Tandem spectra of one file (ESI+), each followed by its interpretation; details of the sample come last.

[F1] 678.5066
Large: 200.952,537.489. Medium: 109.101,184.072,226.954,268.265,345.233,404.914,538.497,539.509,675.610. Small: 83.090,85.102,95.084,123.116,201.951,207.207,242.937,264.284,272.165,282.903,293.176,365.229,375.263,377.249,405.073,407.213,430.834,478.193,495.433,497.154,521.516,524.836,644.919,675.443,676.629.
The ion is C36H73NO8P+. Class: Glycerophospholipids. Estimated probability 0.99. Retention 397 s.
Peak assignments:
  m/z 109.101 C8H13+
  m/z 123.116 C9H15+
  m/z 184.072 C9H12O4+•
  m/z 272.165 C17H22NO2+
  m/z 293.176 C17H25O4+
  m/z 537.489 C34H65O4+

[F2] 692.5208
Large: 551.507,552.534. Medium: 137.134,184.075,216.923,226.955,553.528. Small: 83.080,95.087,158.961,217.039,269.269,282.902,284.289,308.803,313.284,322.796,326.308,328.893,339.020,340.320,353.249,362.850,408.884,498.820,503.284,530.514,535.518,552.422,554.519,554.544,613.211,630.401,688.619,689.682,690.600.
The ion is C37H75NO8P+. Estimated probability 0.97. Retention 397 s.
Peak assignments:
  m/z 184.075 C12H10NO+
  m/z 340.320 C21H42NO2+
  m/z 353.249 C24H33O2+
  m/z 530.514 C32H68NO4+
  m/z 551.507 C35H67O4+
  m/z 552.534 C35H70NO3+

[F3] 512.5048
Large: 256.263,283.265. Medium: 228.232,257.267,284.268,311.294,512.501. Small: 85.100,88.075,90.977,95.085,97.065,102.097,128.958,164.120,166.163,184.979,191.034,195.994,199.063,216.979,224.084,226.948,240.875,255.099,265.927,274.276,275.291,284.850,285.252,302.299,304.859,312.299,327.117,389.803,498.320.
The ion is C32H66NO3+. Estimated probability 0.99. Retention 405 s.
Peak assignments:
  m/z 88.075 C4H10NO+
  m/z 95.085 C7H11+
  m/z 228.232 C14H30NO+
  m/z 256.263 C16H34NO+
  m/z 283.265 C18H35O2+
  m/z 311.294 C20H39O2+
  m/z 512.501 C32H66NO3+ precursor

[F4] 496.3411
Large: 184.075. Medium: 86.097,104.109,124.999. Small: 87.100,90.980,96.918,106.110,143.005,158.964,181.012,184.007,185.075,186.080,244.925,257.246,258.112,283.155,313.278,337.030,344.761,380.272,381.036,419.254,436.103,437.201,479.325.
The ion is C24H51NO7P+. Estimated probability 0.99. Retention 372 s.
Peak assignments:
  m/z 86.097 C5H12N+
  m/z 124.999 C2H6O4P+
  m/z 184.075 C12H10NO+

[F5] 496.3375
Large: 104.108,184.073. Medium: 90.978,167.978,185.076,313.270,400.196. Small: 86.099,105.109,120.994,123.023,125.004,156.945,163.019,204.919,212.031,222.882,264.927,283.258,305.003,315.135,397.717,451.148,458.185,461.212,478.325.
Lipid: LPC 16:0 (C24H50NO7P, [M+H]+). Retention 372 s.
Peak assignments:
  m/z 184.073 C5H15NO4P+
  m/z 212.031 C5H11NO6P+

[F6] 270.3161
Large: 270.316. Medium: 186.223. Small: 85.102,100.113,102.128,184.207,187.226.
The ion is C18H40N+. Estimated probability 1.00. Retention 325 s.
Peak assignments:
  m/z 102.128 C6H16N+
  m/z 186.223 C12H28N+
  m/z 270.316 C18H40N+ precursor

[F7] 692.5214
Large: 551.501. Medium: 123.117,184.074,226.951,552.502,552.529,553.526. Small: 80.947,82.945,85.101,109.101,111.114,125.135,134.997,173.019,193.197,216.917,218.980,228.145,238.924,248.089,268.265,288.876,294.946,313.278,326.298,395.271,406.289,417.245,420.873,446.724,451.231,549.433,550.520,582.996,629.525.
The ion is C37H75NO8P+. Estimated probability 1.00. Retention 398 s.
Peak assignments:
  m/z 85.101 C6H13+
  m/z 109.101 C8H13+
  m/z 123.117 C9H15+
  m/z 184.074 C5H15NO4P+
  m/z 248.089 C6H19NO7P+
  m/z 550.520 C35H68NO3+
  m/z 551.501 C35H67O4+

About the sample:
Mass spectrometer: maXis
Sample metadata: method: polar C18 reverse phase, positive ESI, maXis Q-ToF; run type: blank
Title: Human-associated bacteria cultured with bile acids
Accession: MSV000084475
